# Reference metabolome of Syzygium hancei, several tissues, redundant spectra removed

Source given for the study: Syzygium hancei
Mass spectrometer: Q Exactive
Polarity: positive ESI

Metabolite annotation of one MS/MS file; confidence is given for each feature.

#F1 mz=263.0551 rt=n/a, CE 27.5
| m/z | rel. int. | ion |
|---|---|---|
| 263.055 | 999 | C13H11O6+ (precursor) |
| 248.032 | 400 | C12H8O6+• |
| 220.037 | 115 | C11H8O5+• |
| 203.034 | 67 | C11H7O4+ loss of C2H4O2 |
| 217.050 | 36 | C12H9O4+ loss of CH2O2 |
| 167.034 | 32 | C8H7O4+ loss of C5H4O2 |
| 178.026 | 31 |  |
| 150.031 | 26 |  |
| 153.018 | 19 | C7H5O4+ |
| 73.065 | 16 |  |
| 85.029 | 16 | C4H5O2+ |
| 204.043 | 16 |  |
| 69.034 | 12 |  |
| 202.026 | 12 |  |
| 55.055 | 11 |  |
| 127.039 | 11 |  |
| 163.039 | 11 |  |
| 174.032 | 10 |  |
| 97.029 | 9 |  |
| 192.042 | 9 |  |
| 68.998 | 8 |  |
| 83.050 | 7 |  |
Annotation: Ion C13H11O6+, likely [M+H]+ of C13H10O6; structure open. Estimated probability 0.93.
Ranked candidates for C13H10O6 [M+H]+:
  COc1c(O)c(O)cc2c1oc1cc(C)oc(=O)c12, p=6%
  COc1c(O)c(O)cc2oc3cc(C)oc(=O)c3c12, p=4%
  not listed, p=90%

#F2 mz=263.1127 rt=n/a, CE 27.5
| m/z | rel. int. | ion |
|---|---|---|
| 97.029 | 999 | C5H5O2+ |
| 73.066 | 581 | C4H9O+ |
| 85.029 | 283 | C4H5O2+ |
| 127.039 | 233 | C6H7O3+ |
| 69.034 | 213 | C4H5O+ |
| 55.055 | 128 | C4H7+ |
| 145.050 | 101 | C6H9O4+ |
| 81.034 | 95 | C5H5O+ |
| 109.029 | 90 | C6H5O2+ |
| 83.050 | 87 | C5H7O+ |
| 99.044 | 54 | C5H7O2+ |
| 57.034 | 40 | C3H5O+ |
| 153.018 | 39 |  |
| 53.039 | 29 |  |
| 101.060 | 28 |  |
| 203.082 | 27 |  |
| 157.077 | 26 |  |
| 61.029 | 24 |  |
| 55.019 | 22 |  |
| 71.050 | 22 |  |
| 217.123 | 20 |  |
| 161.029 | 19 |  |
Annotation: Ion formula C11H19O7+; adduct and structure open. Estimated probability 1.00.

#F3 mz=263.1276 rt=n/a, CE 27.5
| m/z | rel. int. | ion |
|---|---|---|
| 135.081 | 999 | C9H11O+ |
| 245.117 | 518 | C15H17O3+ loss of H2O |
| 203.107 | 372 | C13H15O2+ loss of C2H4O2 |
| 187.112 | 283 | C13H15O+ loss of C2H4O3 |
| 217.123 | 216 | C14H17O2+ loss of CH2O2 |
| 199.112 | 212 | C14H15O+ loss of CH2O2 + H2O |
| 215.107 | 193 |  |
| 263.128 | 165 | C15H19O4+ (precursor) |
| 233.117 | 161 |  |
| 227.107 | 142 | C15H15O2+ loss of 2 H2O |
| 97.065 | 132 | C6H9O+ |
| 107.086 | 126 | C8H11+ |
| 105.070 | 116 | C8H9+ |
| 119.086 | 107 | C9H11+ |
| 91.055 | 105 | C7H7+ |
| 156.093 | 104 |  |
| 159.117 | 100 | C12H15+ |
| 69.034 | 96 | C4H5O+ |
| 173.096 | 95 | C12H13O+ loss of C3H6O3 |
| 111.044 | 93 | C6H7O2+ |
| 143.085 | 93 | C11H11+ |
| 123.044 | 92 | C7H7O2+ |
Annotation: Level 3: related to the [M+H]+ ion of Rupestonic acid, C=C(C(=O)O)C1CCC(C)C2CC(=O)C(C)=C2C1, with +O -H2 (+13.9793 Da). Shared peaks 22, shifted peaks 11. Formula C15H18O4, [M+H]+. Treat the relationship as a lead only.
